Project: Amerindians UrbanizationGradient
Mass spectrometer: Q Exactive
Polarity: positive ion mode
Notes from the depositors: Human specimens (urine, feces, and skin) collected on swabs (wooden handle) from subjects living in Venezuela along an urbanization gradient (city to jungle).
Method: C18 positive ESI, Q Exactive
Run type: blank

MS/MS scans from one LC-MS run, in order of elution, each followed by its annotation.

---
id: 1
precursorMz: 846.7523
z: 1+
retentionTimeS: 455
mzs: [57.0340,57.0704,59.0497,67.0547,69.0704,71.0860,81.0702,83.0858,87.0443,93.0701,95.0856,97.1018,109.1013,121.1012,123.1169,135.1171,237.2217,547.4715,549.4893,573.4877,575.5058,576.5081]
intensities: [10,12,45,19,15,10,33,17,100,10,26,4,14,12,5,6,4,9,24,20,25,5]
ann: ["C3H5O+","C4H9+","C3H7O+","C5H7+","C5H9+","C5H11+","C6H9+","C6H11+","C4H7O2+","C7H9+","C7H11+","C7H13+","C8H13+","C9H13+","C9H15+","C10H15+",null,"C35H63O4+","C35H65O4+","C37H65O4+","C37H67O4+",null]
Interpretation: Level 3: TG 50:3 | C53H96O6 | [M+NH4]+.

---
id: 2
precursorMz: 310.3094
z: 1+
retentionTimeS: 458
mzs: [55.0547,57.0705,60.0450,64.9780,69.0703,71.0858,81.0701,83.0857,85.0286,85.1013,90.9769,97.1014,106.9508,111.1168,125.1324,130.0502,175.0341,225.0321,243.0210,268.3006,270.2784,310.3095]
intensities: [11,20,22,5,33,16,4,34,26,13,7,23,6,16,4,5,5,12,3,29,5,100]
ann: ["C4H7+","C4H9+","C2H6NO+",null,"C5H9+","C5H11+","C6H9+","C6H11+",null,"C6H13+",null,"C7H13+",null,"C8H15+","C9H17+",null,null,null,null,"C18H38N+ loss of C2H2O","C17H36NO+ loss of C3H4","C20H40NO+ precursor"]
Interpretation: Ion formula C20H40NO+; adduct and structure open. Estimated probability 1.00.
Possible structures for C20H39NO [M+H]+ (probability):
- N-[(Z)-octadec-9-enyl]acetamide, CCCCCCCCC=CCCCCCCCCNC(C)=O: 0.30
- other: 0.70

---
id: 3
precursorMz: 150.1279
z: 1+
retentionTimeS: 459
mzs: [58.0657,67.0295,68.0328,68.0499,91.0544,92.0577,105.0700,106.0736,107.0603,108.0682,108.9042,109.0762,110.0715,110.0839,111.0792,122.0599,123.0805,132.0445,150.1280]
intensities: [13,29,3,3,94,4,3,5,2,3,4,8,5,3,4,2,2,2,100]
ann: ["C3H8N+ loss of C7H8",null,null,null,"C7H7+ loss of C3H9N",null,null,null,null,null,null,null,null,null,null,null,null,null,"C10H16N+ precursor"]
Interpretation: Ion formula C10H16N+; adduct and structure open. Likely class: Benzene and substituted derivatives. Estimated probability 1.00.

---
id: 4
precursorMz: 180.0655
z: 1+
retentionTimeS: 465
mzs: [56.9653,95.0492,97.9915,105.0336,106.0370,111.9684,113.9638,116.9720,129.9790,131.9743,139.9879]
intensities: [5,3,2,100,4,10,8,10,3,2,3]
ann: [null,null,null,"C7H5O+ loss of C2H5NO2",null,null,null,null,null,null,null]
Interpretation: Ion formula C9H10NO3+; adduct and structure open. Likely class: Benzene and substituted derivatives. Estimated probability 1.00.

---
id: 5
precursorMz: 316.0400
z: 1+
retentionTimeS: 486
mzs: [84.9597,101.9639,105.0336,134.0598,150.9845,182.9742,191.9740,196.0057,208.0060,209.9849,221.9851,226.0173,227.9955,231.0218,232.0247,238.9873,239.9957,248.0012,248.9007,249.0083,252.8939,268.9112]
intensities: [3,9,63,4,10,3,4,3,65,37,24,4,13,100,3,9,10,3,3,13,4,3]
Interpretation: Not annotated.

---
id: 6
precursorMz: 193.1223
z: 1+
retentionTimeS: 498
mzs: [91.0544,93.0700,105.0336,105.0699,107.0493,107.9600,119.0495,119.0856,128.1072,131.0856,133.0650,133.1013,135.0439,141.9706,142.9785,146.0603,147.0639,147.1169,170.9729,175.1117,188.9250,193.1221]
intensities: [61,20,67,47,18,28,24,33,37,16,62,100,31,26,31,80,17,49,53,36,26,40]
ann: ["C7H7+","C7H9+","C7H5O+ loss of C5H12O","C8H9+ loss of C4H8O2","C7H7O+ loss of C5H10O",null,"C8H7O+ loss of C4H10O","C9H11+ loss of C3H6O2",null,"C10H11+ loss of C2H6O2","C9H9O+ loss of C3H8O","C10H13+ loss of C2H4O2","C8H7O2+ loss of C4H10",null,null,null,null,"C11H15+ loss of CH2O2",null,"C12H15O+ loss of H2O",null,"C12H17O2+ precursor"]
Interpretation: Ion formula C12H17O2+; adduct and structure open. Estimated probability 1.00.
Possible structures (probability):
- Jasmonic acid, CCC=CCC1C(=O)CCC1CC(=O)O as [M+H-H2O]+: 0.27
- CC1(C)C2CC=C(C=CC(=O)O)C1C2 as [M+H]+: 0.08
- other: 0.65

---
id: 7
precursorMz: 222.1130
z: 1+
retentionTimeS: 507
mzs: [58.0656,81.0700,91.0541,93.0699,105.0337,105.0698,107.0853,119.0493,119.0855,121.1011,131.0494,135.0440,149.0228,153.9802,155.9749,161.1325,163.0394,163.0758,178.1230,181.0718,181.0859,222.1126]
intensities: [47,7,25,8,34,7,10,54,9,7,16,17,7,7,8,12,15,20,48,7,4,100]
ann: ["C3H8N+","C6H9+","C7H7+","C7H9+","C7H5O+","C8H9+","C8H11+","C8H7O+","C9H11+","C9H13+","C9H7O+ loss of C3H9NO2","C8H7O2+ loss of C4H9NO","C8H5O3+ loss of C4H11N",null,null,null,"C9H7O3+ loss of C3H9N","C10H11O2+ loss of C2H5NO","C11H16NO+ loss of CO2",null,"C10H13O3+ loss of C2H3N","C12H16NO3+ precursor"]
Interpretation: Likely formula C12H16NO3 ([M]+, ion C12H16NO3+). Estimated probability 0.76.
Possible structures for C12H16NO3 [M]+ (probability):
- C[N+](C)(C)C(C(=O)O)C(=O)c1ccccc1 (in silico): 0.17
- other: 0.83

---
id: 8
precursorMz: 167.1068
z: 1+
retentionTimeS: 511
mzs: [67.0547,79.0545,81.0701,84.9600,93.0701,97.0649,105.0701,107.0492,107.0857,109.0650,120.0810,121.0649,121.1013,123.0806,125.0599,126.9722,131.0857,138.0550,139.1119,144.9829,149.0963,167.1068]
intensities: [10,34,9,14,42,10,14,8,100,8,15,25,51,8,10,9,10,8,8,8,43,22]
ann: ["C5H7+","C6H7+ loss of C4H8O2","C6H9+ loss of C4H6O2",null,"C7H9+ loss of C3H6O2","C6H9O+ loss of C4H6O","C8H9+ loss of C2H6O2","C7H7O+ loss of C3H8O","C8H11+ loss of C2H4O2","C7H9O+ loss of C3H6O",null,"C8H9O+ loss of C2H6O","C9H13+ loss of CH2O2","C8H11O+ loss of C2H4O","C7H9O2+ loss of C3H6",null,"C10H11+ loss of 2 H2O",null,"C9H15O+ loss of CO",null,"C10H13O+ loss of H2O","C10H15O2+ precursor"]
Interpretation: Precursor ion composition C10H15O2+; no structure assigned.
